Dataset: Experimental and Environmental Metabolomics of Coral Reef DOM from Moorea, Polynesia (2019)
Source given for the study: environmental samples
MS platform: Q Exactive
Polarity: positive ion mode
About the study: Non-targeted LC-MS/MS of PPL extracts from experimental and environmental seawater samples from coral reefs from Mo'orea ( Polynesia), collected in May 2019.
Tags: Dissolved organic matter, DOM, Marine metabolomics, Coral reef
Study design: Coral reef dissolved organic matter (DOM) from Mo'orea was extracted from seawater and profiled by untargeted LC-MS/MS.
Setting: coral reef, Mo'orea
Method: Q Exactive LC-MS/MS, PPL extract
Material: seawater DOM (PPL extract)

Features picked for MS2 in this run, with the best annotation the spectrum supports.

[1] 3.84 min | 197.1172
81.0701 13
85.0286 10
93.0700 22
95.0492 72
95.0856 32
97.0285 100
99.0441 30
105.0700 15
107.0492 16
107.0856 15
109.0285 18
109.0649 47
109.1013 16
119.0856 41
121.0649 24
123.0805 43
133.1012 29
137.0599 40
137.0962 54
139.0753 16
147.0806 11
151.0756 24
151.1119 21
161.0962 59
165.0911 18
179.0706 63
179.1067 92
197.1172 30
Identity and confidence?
Ion formula C11H17O3+; adduct and structure open.
Peak formulas, by exact mass: m/z 81.0701 C6H9+; m/z 85.0286 C4H5O2+; m/z 93.0700 C7H9+; m/z 95.0492 C6H7O+; m/z 95.0856 C7H11+; m/z 97.0285 C5H5O2+; m/z 99.0441 C5H7O2+ (C6H10O lost); m/z 105.0700 C8H9+ (C3H8O3 lost); m/z 107.0492 C7H7O+ (C4H10O2 lost); m/z 107.0856 C8H11+ (C3H6O3 lost); m/z 109.0285 C6H5O2+ (C5H12O lost); m/z 109.0649 C7H9O+ (C4H8O2 lost); m/z 109.1013 C8H13+ (C3H4O3 lost); m/z 119.0856 C9H11+ (C2H6O3 lost); m/z 121.0649 C8H9O+ (C3H8O2 lost); m/z 137.0599 C8H9O2+ (C3H8O lost); m/z 137.0962 C9H13O+ (C2H4O2 lost); m/z 139.0753 C8H11O2+ (C3H6O lost); m/z 147.0806 C10H11O+ (CH6O2 lost); m/z 151.0756 C9H11O2+ (C2H6O lost); m/z 151.1119 C10H15O+ (CH2O2 lost); m/z 161.0962 C11H13O+ (2 H2O lost); m/z 165.0911 C10H13O2+ (CH4O lost); m/z 179.1067 C11H15O2+ (H2O lost); m/z 197.1172 C11H17O3+ (precursor)

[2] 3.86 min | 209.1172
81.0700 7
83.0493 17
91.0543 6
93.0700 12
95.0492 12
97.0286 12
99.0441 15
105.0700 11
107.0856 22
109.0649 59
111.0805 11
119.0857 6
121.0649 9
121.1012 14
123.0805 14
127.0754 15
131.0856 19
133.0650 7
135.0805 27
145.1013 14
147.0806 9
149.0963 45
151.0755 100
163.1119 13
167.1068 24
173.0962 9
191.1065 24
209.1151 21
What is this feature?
Ion formula C12H17O3+; adduct and structure open.
Peak formulas, by exact mass: m/z 81.0700 C6H9+; m/z 83.0493 C5H7O+; m/z 91.0543 C7H7+; m/z 93.0700 C7H9+; m/z 95.0492 C6H7O+; m/z 97.0286 C5H5O2+; m/z 99.0441 C5H7O2+; m/z 105.0700 C8H9+; m/z 107.0856 C8H11+; m/z 109.0649 C7H9O+; m/z 111.0805 C7H11O+ (C5H6O2 lost); m/z 119.0857 C9H11+ (C3H6O3 lost); m/z 121.0649 C8H9O+ (C4H8O2 lost); m/z 127.0754 C7H11O2+ (C5H6O lost); m/z 131.0856 C10H11+ (C2H6O3 lost); m/z 133.0650 C9H9O+ (C3H8O2 lost); m/z 145.1013 C11H13+ (CH2O2 + H2O lost); m/z 147.0806 C10H11O+ (C2H6O2 lost); m/z 151.0755 C9H11O2+ (C3H6O lost); m/z 163.1119 C11H15O+ (CH2O2 lost); m/z 167.1068 C10H15O2+ (C2H2O lost); m/z 173.0962 C12H13O+ (2 H2O lost); m/z 191.1065 C12H15O2+ (H2O lost); m/z 209.1151 C12H17O3+ (precursor)

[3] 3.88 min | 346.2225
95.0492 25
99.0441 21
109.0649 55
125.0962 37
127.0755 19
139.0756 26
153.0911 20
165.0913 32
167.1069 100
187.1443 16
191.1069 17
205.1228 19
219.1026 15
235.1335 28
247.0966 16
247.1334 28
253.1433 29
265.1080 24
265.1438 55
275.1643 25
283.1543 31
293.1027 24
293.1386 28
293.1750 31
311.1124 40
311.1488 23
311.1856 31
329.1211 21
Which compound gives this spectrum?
Ion C17H32NO6+, likely [M+NH4]+ of C17H28O6; structure open.
Peak formulas, by exact mass: m/z 95.0492 C6H7O+; m/z 99.0441 C5H7O2+; m/z 109.0649 C7H9O+; m/z 125.0962 C8H13O+; m/z 127.0755 C7H11O2+; m/z 139.0756 C8H11O2+; m/z 153.0911 C9H13O2+; m/z 165.0913 C10H13O2+; m/z 167.1069 C10H15O2+; m/z 235.1335 C14H19O3+; m/z 247.1334 C15H19O3+ (C2H13NO3 lost); m/z 253.1433 C14H21O4+ (C3H11NO2 lost); m/z 265.1438 C15H21O4+ (C2H11NO2 lost); m/z 275.1643 C17H23O3+ (H9NO3 lost); m/z 283.1543 C15H23O5+ (C2H9NO lost); m/z 293.1750 C17H25O4+ (2 H2O + NH3 lost); m/z 311.1856 C17H27O5+ (H2O + NH3 lost)

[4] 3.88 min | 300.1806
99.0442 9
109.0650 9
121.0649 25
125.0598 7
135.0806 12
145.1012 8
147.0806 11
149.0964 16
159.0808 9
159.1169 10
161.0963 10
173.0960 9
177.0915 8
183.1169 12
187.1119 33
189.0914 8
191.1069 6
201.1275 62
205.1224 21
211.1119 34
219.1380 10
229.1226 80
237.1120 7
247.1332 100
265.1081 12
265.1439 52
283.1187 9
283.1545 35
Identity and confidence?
Ion C15H26NO5+, likely [M+NH4]+ of C15H22O5; structure open.
Peak formulas, by exact mass: m/z 99.0442 C5H7O2+; m/z 109.0650 C7H9O+; m/z 121.0649 C8H9O+; m/z 125.0598 C7H9O2+; m/z 145.1012 C11H13+; m/z 147.0806 C10H11O+; m/z 159.0808 C11H11O+; m/z 159.1169 C12H15+; m/z 161.0963 C11H13O+; m/z 173.0960 C12H13O+; m/z 183.1169 C14H15+; m/z 187.1119 C13H15O+; m/z 189.0914 C12H13O2+; m/z 191.1069 C12H15O2+; m/z 201.1275 C14H17O+ (CH9NO4 lost); m/z 205.1224 C13H17O2+ (C2H9NO3 lost); m/z 211.1119 C15H15O+ (H11NO4 lost); m/z 219.1380 C14H19O2+ (CH7NO3 lost); m/z 229.1226 C15H17O2+ (H9NO3 lost); m/z 237.1120 C13H17O4+ (C2H9NO lost); m/z 247.1332 C15H19O3+ (2 H2O + NH3 lost); m/z 265.1439 C15H21O4+ (H2O + NH3 lost); m/z 283.1545 C15H23O5+ (NH3 lost)

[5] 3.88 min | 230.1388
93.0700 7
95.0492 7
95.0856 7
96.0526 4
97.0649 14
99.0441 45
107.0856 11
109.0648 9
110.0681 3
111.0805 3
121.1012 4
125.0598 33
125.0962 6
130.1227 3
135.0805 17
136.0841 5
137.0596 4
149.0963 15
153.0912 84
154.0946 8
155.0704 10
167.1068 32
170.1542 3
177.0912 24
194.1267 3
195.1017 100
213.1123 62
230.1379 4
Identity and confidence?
Ion formula C11H20NO4+; adduct and structure open.
Peak formulas, by exact mass: m/z 93.0700 C7H9+; m/z 95.0492 C6H7O+; m/z 95.0856 C7H11+; m/z 97.0649 C6H9O+; m/z 99.0441 C5H7O2+; m/z 107.0856 C8H11+; m/z 109.0648 C7H9O+; m/z 125.0598 C7H9O2+; m/z 125.0962 C8H13O+; m/z 153.0912 C9H13O2+ (C2H7NO2 lost); m/z 155.0704 C8H11O3+ (C3H9NO lost); m/z 167.1068 C10H15O2+ (CH5NO2 lost); m/z 177.0912 C11H13O2+ (2 H2O + NH3 lost); m/z 195.1017 C11H15O3+ (H2O + NH3 lost); m/z 213.1123 C11H17O4+ (NH3 lost); m/z 230.1379 C11H20NO4+ (precursor)

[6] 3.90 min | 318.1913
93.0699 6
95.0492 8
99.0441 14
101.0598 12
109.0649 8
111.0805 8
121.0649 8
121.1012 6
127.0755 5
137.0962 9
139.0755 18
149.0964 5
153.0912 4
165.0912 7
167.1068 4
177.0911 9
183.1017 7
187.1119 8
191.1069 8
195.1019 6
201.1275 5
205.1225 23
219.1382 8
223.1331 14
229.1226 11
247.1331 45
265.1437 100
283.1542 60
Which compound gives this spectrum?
Ion C15H28NO6+, likely [M+NH4]+ of C15H24O6; structure open.
Peak formulas, by exact mass: m/z 93.0699 C7H9+; m/z 95.0492 C6H7O+; m/z 99.0441 C5H7O2+; m/z 101.0598 C5H9O2+; m/z 109.0649 C7H9O+; m/z 111.0805 C7H11O+; m/z 121.0649 C8H9O+; m/z 127.0755 C7H11O2+; m/z 137.0962 C9H13O+; m/z 139.0755 C8H11O2+; m/z 153.0912 C9H13O2+; m/z 165.0912 C10H13O2+; m/z 167.1068 C10H15O2+; m/z 183.1017 C10H15O3+; m/z 187.1119 C13H15O+; m/z 191.1069 C12H15O2+; m/z 201.1275 C14H17O+; m/z 205.1225 C13H17O2+; m/z 219.1382 C14H19O2+ (CH9NO4 lost); m/z 223.1331 C13H19O3+ (C2H9NO3 lost); m/z 229.1226 C15H17O2+ (H11NO4 lost); m/z 247.1331 C15H19O3+ (H9NO3 lost); m/z 265.1437 C15H21O4+ (2 H2O + NH3 lost); m/z 283.1542 C15H23O5+ (H2O + NH3 lost)

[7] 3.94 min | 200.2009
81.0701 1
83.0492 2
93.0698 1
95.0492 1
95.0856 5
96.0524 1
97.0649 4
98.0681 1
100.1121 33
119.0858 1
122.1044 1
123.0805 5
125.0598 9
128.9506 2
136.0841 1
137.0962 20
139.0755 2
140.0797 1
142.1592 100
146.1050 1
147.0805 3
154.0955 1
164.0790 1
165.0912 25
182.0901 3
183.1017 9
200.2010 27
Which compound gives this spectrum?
Ion C12H26NO+, likely [M+H]+ of C12H25NO; structure open.
Peak formulas, by exact mass: m/z 95.0856 C7H11+; m/z 100.1121 C6H14N+; m/z 142.1592 C9H20N+ (C3H6O lost); m/z 200.2010 C12H26NO+ (precursor)
Structure candidates for C12H25NO [M+H]+, most likely first: 4-(dibutylamino)butan-2-one, CCCCN(CCCC)CCC(C)=O: 0.11; none of these: 0.89

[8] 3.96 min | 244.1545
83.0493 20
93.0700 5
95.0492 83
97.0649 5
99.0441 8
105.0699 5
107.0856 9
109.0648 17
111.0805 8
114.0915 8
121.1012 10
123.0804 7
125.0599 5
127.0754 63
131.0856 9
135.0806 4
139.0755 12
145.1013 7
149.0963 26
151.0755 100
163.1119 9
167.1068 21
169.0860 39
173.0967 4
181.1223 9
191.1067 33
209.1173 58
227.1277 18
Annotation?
Ion formula C12H22NO4+; adduct and structure open.
Peak formulas, by exact mass: m/z 83.0493 C5H7O+; m/z 93.0700 C7H9+; m/z 95.0492 C6H7O+; m/z 97.0649 C6H9O+; m/z 99.0441 C5H7O2+; m/z 105.0699 C8H9+; m/z 107.0856 C8H11+; m/z 109.0648 C7H9O+; m/z 111.0805 C7H11O+; m/z 125.0599 C7H9O2+; m/z 127.0754 C7H11O2+; m/z 131.0856 C10H11+; m/z 139.0755 C8H11O2+; m/z 145.1013 C11H13+ (CH9NO4 lost); m/z 151.0755 C9H11O2+ (C3H11NO2 lost); m/z 163.1119 C11H15O+ (CH7NO3 lost); m/z 167.1068 C10H15O2+ (C2H7NO2 lost); m/z 169.0860 C9H13O3+ (C3H9NO lost); m/z 173.0967 C12H13O+ (H9NO3 lost); m/z 181.1223 C11H17O2+ (CH5NO2 lost); m/z 191.1067 C12H15O2+ (2 H2O + NH3 lost); m/z 209.1173 C12H17O3+ (H2O + NH3 lost); m/z 227.1277 C12H19O4+ (NH3 lost)

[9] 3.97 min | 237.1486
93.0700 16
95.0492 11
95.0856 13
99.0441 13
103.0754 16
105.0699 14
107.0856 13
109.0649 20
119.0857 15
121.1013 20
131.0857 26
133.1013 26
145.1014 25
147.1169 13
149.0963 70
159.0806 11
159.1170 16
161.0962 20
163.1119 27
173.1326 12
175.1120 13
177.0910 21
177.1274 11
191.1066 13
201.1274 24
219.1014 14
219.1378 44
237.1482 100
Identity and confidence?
Ion C14H21O3+, likely [M+H]+ of C14H20O3; structure open.
Peak formulas, by exact mass: m/z 93.0700 C7H9+; m/z 95.0492 C6H7O+; m/z 95.0856 C7H11+; m/z 99.0441 C5H7O2+; m/z 103.0754 C5H11O2+; m/z 105.0699 C8H9+; m/z 107.0856 C8H11+; m/z 109.0649 C7H9O+; m/z 119.0857 C9H11+; m/z 131.0857 C10H11+; m/z 145.1014 C11H13+ (C3H8O3 lost); m/z 147.1169 C11H15+ (C3H6O3 lost); m/z 159.0806 C11H11O+ (C3H10O2 lost); m/z 159.1170 C12H15+ (C2H6O3 lost); m/z 161.0962 C11H13O+ (C3H8O2 lost); m/z 163.1119 C11H15O+ (C3H6O2 lost); m/z 173.1326 C13H17+ (CH2O2 + H2O lost); m/z 175.1120 C12H15O+ (C2H6O2 lost); m/z 177.0910 C11H13O2+ (C3H8O lost); m/z 177.1274 C12H17O+ (C2H4O2 lost); m/z 191.1066 C12H15O2+ (C2H6O lost); m/z 201.1274 C14H17O+ (2 H2O lost); m/z 219.1378 C14H19O2+ (H2O lost); m/z 237.1482 C14H21O3+ (precursor)

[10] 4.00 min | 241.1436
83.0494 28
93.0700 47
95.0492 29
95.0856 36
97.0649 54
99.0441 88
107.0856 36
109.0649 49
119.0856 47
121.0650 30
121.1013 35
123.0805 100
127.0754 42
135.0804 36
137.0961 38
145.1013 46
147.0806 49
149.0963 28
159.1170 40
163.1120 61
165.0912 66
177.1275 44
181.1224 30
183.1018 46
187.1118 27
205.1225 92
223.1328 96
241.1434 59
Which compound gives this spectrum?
Ion formula C13H21O4+; adduct and structure open.
Peak formulas, by exact mass: m/z 83.0494 C5H7O+; m/z 93.0700 C7H9+; m/z 95.0492 C6H7O+; m/z 95.0856 C7H11+; m/z 97.0649 C6H9O+; m/z 99.0441 C5H7O2+; m/z 107.0856 C8H11+; m/z 109.0649 C7H9O+; m/z 119.0856 C9H11+; m/z 121.0650 C8H9O+; m/z 127.0754 C7H11O2+; m/z 137.0961 C9H13O+; m/z 145.1013 C11H13+ (C2H8O4 lost); m/z 147.0806 C10H11O+ (C3H10O3 lost); m/z 159.1170 C12H15+ (CH6O4 lost); m/z 163.1120 C11H15O+ (C2H6O3 lost); m/z 165.0912 C10H13O2+ (C3H8O2 lost); m/z 177.1275 C12H17O+ (CH2O2 + H2O lost); m/z 181.1224 C11H17O2+ (C2H4O2 lost); m/z 183.1018 C10H15O3+ (C3H6O lost); m/z 187.1118 C13H15O+ (3 H2O lost); m/z 205.1225 C13H17O2+ (2 H2O lost); m/z 223.1328 C13H19O3+ (H2O lost); m/z 241.1434 C13H21O4+ (precursor)

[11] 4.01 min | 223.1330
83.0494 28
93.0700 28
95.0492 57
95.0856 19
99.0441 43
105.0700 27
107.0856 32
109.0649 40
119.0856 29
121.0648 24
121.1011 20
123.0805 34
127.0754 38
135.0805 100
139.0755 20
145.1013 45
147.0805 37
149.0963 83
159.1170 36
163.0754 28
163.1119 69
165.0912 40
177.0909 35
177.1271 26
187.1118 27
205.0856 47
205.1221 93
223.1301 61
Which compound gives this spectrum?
No annotation.

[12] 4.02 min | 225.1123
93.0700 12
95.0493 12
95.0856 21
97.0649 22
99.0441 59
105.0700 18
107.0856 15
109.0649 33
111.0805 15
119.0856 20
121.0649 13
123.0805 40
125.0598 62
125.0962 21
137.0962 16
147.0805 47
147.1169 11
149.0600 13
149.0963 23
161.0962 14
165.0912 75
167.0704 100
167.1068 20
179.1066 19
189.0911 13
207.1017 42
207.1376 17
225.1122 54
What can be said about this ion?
Ion formula C12H17O4+; adduct and structure open.
Peak formulas, by exact mass: m/z 93.0700 C7H9+; m/z 95.0493 C6H7O+; m/z 95.0856 C7H11+; m/z 97.0649 C6H9O+; m/z 99.0441 C5H7O2+; m/z 105.0700 C8H9+; m/z 107.0856 C8H11+; m/z 109.0649 C7H9O+; m/z 111.0805 C7H11O+; m/z 119.0856 C9H11+; m/z 121.0649 C8H9O+; m/z 125.0598 C7H9O2+; m/z 125.0962 C8H13O+; m/z 137.0962 C9H13O+ (C3H4O3 lost); m/z 147.0805 C10H11O+ (C2H6O3 lost); m/z 147.1169 C11H15+ (CH2O4 lost); m/z 149.0600 C9H9O2+ (C3H8O2 lost); m/z 161.0962 C11H13O+ (CH2O2 + H2O lost); m/z 165.0912 C10H13O2+ (C2H4O2 lost); m/z 167.0704 C9H11O3+ (C3H6O lost); m/z 167.1068 C10H15O2+ (C2H2O2 lost); m/z 179.1066 C11H15O2+ (CH2O2 lost); m/z 189.0911 C12H13O2+ (2 H2O lost); m/z 207.1017 C12H15O3+ (H2O lost); m/z 225.1122 C12H17O4+ (precursor)

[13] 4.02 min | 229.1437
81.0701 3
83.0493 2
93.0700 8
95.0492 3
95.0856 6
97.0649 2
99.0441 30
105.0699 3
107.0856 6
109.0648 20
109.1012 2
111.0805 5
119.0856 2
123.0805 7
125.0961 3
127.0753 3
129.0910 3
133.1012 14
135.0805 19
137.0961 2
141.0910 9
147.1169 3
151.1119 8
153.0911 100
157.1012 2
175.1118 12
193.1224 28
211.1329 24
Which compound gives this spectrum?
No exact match. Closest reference: Alyxialactone, CC1C(O)CC2C(CO)C(=O)OCC12 ([M+H]+ 201.1121), shifted by +28.0313 (+C2H4). Formula C12H20O4, [M+H]+. The link is tentative.
Peak formulas, by exact mass: m/z 81.0701 C6H9+; m/z 93.0700 C7H9+; m/z 95.0856 C7H11+; m/z 105.0699 C8H9+; m/z 107.0856 C8H11+; m/z 109.0648 C7H9O+; m/z 109.1012 C8H13+; m/z 111.0805 C7H11O+; m/z 119.0856 C9H11+; m/z 125.0961 C8H13O+; m/z 137.0961 C9H13O+ (C3H8O3 lost); m/z 147.1169 C11H15+ (CH6O4 lost); m/z 151.1119 C10H15O+ (C2H6O3 lost); m/z 153.0911 C9H13O2+ (C3H8O2 lost); m/z 157.1012 C12H13+ (H8O4 lost); m/z 175.1118 C12H15O+ (3 H2O lost); m/z 193.1224 C12H17O2+ (2 H2O lost); m/z 211.1329 C12H19O3+ (H2O lost)

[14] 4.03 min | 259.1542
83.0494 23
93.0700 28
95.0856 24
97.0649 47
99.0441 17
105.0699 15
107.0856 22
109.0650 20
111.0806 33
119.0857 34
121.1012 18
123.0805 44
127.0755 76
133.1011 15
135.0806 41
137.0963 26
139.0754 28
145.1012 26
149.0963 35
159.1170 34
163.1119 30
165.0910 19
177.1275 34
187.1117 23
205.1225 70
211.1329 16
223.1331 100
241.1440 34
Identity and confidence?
No confident match or formula.

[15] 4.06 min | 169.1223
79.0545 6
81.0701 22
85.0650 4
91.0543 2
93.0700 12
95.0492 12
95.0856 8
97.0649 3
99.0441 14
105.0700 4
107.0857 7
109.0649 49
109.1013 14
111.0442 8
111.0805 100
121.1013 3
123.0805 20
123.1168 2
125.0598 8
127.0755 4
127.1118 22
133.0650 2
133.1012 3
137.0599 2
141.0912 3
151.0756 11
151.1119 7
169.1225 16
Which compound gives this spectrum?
Ion C10H17O2+, likely [M+H]+ of C10H16O2; structure open.
Peak formulas, by exact mass: m/z 79.0545 C6H7+ (C4H10O2 lost); m/z 81.0701 C6H9+ (C4H8O2 lost); m/z 85.0650 C5H9O+ (C5H8O lost); m/z 93.0700 C7H9+ (C3H8O2 lost); m/z 95.0492 C6H7O+ (C4H10O lost); m/z 95.0856 C7H11+ (C3H6O2 lost); m/z 99.0441 C5H7O2+ (C5H10 lost); m/z 107.0857 C8H11+ (C2H6O2 lost); m/z 109.0649 C7H9O+ (C3H8O lost); m/z 109.1013 C8H13+ (C2H4O2 lost); m/z 111.0442 C6H7O2+ (C4H10 lost); m/z 111.0805 C7H11O+ (C3H6O lost); m/z 125.0598 C7H9O2+ (C3H8 lost); m/z 127.0755 C7H11O2+ (C3H6 lost); m/z 127.1118 C8H15O+ (C2H2O lost); m/z 151.1119 C10H15O+ (H2O lost); m/z 169.1225 C10H17O2+ (precursor)

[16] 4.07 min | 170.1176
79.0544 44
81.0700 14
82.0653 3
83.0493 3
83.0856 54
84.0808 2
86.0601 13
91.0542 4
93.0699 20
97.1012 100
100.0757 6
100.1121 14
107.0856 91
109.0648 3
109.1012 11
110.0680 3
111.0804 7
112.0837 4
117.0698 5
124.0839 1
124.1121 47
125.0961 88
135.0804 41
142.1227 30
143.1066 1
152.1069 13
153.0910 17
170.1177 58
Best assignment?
Ion formula C9H16NO2+; adduct and structure open.
Peak formulas, by exact mass: m/z 79.0544 C6H7+ (C3H9NO2 lost); m/z 81.0700 C6H9+ (C3H7NO2 lost); m/z 83.0856 C6H11+ (C3H5NO2 lost); m/z 86.0601 C4H8NO+ (C5H8O lost); m/z 91.0542 C7H7+ (C2H9NO2 lost); m/z 93.0699 C7H9+ (C2H7NO2 lost); m/z 97.1012 C7H13+ (C2H3NO2 lost); m/z 100.0757 C5H10NO+ (C4H6O lost); m/z 100.1121 C6H14N+ (C3H2O2 lost); m/z 107.0856 C8H11+ (CH5NO2 lost); m/z 109.1012 C8H13+ (CH3NO2 lost); m/z 111.0804 C7H11O+ (C2H5NO lost); m/z 117.0698 C9H9+ (2 H2O + NH3 lost); m/z 124.1121 C8H14N+ (CH2O2 lost); m/z 125.0961 C8H13O+ (CH3NO lost); m/z 142.1227 C8H16NO+ (CO lost); m/z 152.1069 C9H14NO+ (H2O lost); m/z 153.0910 C9H13O2+ (NH3 lost); m/z 170.1177 C9H16NO2+ (precursor)

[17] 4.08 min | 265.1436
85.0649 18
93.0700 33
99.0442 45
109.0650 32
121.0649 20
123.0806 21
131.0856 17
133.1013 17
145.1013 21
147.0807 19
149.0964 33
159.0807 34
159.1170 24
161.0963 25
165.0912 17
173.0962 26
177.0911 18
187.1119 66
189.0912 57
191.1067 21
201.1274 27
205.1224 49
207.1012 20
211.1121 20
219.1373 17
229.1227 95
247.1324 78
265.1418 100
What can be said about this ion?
Unknown.

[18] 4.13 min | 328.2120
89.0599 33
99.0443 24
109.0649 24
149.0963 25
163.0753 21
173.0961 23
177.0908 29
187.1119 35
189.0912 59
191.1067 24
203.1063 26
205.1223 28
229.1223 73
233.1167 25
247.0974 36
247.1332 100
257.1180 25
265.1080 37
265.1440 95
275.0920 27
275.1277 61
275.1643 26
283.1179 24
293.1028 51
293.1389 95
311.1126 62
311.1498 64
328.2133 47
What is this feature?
Ion C17H30NO5+, likely [M+NH4]+ of C17H26O5; structure open.
Peak formulas, by exact mass: m/z 99.0443 C5H7O2+; m/z 109.0649 C7H9O+; m/z 163.0753 C10H11O2+; m/z 173.0961 C12H13O+; m/z 177.0908 C11H13O2+; m/z 229.1223 C15H17O2+ (C2H13NO3 lost); m/z 233.1167 C14H17O3+ (C3H13NO2 lost); m/z 247.1332 C15H19O3+ (C2H11NO2 lost); m/z 265.1440 C15H21O4+ (C2H9NO lost); m/z 275.1643 C17H23O3+ (2 H2O + NH3 lost); m/z 328.2133 C17H30NO5+ (precursor)

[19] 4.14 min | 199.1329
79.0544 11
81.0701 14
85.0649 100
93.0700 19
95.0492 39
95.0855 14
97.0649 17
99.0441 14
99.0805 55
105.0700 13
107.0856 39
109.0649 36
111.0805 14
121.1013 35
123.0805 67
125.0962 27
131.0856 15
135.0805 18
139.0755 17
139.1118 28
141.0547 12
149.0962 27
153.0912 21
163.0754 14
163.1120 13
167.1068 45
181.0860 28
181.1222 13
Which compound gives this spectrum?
Ion C11H19O3+, likely [M+H]+ of C11H18O3; structure open.
Peak formulas, by exact mass: m/z 79.0544 C6H7+; m/z 81.0701 C6H9+; m/z 85.0649 C5H9O+; m/z 93.0700 C7H9+; m/z 95.0492 C6H7O+; m/z 95.0855 C7H11+; m/z 97.0649 C6H9O+; m/z 99.0441 C5H7O2+; m/z 99.0805 C6H11O+; m/z 105.0700 C8H9+ (C3H10O3 lost); m/z 107.0856 C8H11+ (C3H8O3 lost); m/z 109.0649 C7H9O+ (C4H10O2 lost); m/z 111.0805 C7H11O+ (C4H8O2 lost); m/z 125.0962 C8H13O+ (C3H6O2 lost); m/z 131.0856 C10H11+ (CH8O3 lost); m/z 139.0755 C8H11O2+ (C3H8O lost); m/z 139.1118 C9H15O+ (C2H4O2 lost); m/z 141.0547 C7H9O3+ (C4H10 lost); m/z 153.0912 C9H13O2+ (C2H6O lost); m/z 163.1120 C11H15O+ (2 H2O lost); m/z 167.1068 C10H15O2+ (CH4O lost); m/z 181.1222 C11H17O2+ (H2O lost)

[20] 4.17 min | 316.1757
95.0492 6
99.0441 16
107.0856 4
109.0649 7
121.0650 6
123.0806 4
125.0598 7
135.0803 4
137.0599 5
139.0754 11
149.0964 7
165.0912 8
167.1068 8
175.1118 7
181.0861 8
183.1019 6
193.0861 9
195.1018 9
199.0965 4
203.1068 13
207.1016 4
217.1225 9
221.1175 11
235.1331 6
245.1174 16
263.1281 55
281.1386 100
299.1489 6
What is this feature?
Ion C15H26NO6+, likely [M+NH4]+ of C15H22O6; structure open.
Peak formulas, by exact mass: m/z 95.0492 C6H7O+; m/z 99.0441 C5H7O2+; m/z 107.0856 C8H11+; m/z 109.0649 C7H9O+; m/z 121.0650 C8H9O+; m/z 125.0598 C7H9O2+; m/z 137.0599 C8H9O2+; m/z 139.0754 C8H11O2+; m/z 165.0912 C10H13O2+; m/z 167.1068 C10H15O2+; m/z 175.1118 C12H15O+; m/z 181.0861 C10H13O3+; m/z 183.1019 C10H15O3+; m/z 195.1018 C11H15O3+; m/z 199.0965 C10H15O4+; m/z 203.1068 C13H15O2+; m/z 207.1016 C12H15O3+; m/z 217.1225 C14H17O2+ (CH9NO4 lost); m/z 221.1175 C13H17O3+ (C2H9NO3 lost); m/z 235.1331 C14H19O3+ (CH7NO3 lost); m/z 245.1174 C15H17O3+ (H9NO3 lost); m/z 263.1281 C15H19O4+ (2 H2O + NH3 lost); m/z 281.1386 C15H21O5+ (H2O + NH3 lost); m/z 299.1489 C15H23O6+ (NH3 lost)

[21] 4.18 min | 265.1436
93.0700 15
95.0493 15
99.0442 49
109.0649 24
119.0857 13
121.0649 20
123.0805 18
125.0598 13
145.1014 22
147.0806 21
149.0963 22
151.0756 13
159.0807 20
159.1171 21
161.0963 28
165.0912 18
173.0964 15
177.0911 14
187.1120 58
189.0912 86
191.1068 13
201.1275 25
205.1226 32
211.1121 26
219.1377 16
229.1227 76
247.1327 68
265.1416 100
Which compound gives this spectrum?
Unassigned.

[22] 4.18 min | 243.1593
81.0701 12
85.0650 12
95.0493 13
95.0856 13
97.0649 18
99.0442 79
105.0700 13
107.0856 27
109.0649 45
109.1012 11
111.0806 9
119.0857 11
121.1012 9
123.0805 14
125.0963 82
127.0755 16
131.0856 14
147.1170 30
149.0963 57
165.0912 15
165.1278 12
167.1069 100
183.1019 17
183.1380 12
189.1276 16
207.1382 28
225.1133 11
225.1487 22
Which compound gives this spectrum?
Ion C13H23O4+, likely [M+H]+ of C13H22O4; structure open.
Peak formulas, by exact mass: m/z 81.0701 C6H9+; m/z 85.0650 C5H9O+; m/z 95.0493 C6H7O+; m/z 95.0856 C7H11+; m/z 97.0649 C6H9O+; m/z 99.0442 C5H7O2+; m/z 105.0700 C8H9+; m/z 107.0856 C8H11+; m/z 109.0649 C7H9O+; m/z 109.1012 C8H13+; m/z 111.0806 C7H11O+; m/z 119.0857 C9H11+; m/z 125.0963 C8H13O+; m/z 127.0755 C7H11O2+; m/z 131.0856 C10H11+; m/z 147.1170 C11H15+ (C2H8O4 lost); m/z 165.0912 C10H13O2+ (C3H10O2 lost); m/z 165.1278 C11H17O+ (C2H6O3 lost); m/z 167.1069 C10H15O2+ (C3H8O2 lost); m/z 183.1019 C10H15O3+ (C3H8O lost); m/z 183.1380 C11H19O2+ (C2H4O2 lost); m/z 189.1276 C13H17O+ (3 H2O lost); m/z 207.1382 C13H19O2+ (2 H2O lost); m/z 225.1487 C13H21O3+ (H2O lost)
